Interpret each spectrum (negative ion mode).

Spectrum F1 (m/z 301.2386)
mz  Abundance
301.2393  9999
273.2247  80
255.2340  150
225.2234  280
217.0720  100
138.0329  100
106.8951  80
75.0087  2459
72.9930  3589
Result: Ion formula C17H33O4-; adduct and structure open. (p = 0.99). Collision energy 27.5.

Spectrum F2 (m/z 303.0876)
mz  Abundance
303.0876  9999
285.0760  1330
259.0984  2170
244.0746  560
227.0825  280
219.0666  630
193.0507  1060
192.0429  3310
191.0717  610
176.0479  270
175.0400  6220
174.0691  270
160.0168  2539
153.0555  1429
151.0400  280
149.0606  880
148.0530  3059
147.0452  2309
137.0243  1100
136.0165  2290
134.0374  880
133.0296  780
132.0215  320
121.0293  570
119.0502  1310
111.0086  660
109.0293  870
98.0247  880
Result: C16H15O6-; most likely C16H16O6 as [M-H]-. No structure assigned. (p = 0.99). Collision energy 27.5.

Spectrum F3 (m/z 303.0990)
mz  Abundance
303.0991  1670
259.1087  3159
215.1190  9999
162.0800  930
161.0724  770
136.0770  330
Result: Assigned ions: 259.1087 C14H15N2O3-, 215.1190 C13H15N2O-. Ion formula C15H15N2O5-; adduct and structure open. (p = 1.00). Collision energy 27.5.

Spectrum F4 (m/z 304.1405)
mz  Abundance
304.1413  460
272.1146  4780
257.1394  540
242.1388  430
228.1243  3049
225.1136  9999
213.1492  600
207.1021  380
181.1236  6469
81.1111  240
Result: Best ion formula, uncertain: C13H22NO7-. (p = 0.80). Collision energy 27.5.

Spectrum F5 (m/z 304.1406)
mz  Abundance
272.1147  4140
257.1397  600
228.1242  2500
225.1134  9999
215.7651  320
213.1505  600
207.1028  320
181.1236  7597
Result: Best ion formula, uncertain: C13H22NO7-. (p = 0.80). Collision energy 27.5.

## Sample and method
Source given for the study: Coptis chinensis
Mass spectrometer: Q Exactive
Dataset: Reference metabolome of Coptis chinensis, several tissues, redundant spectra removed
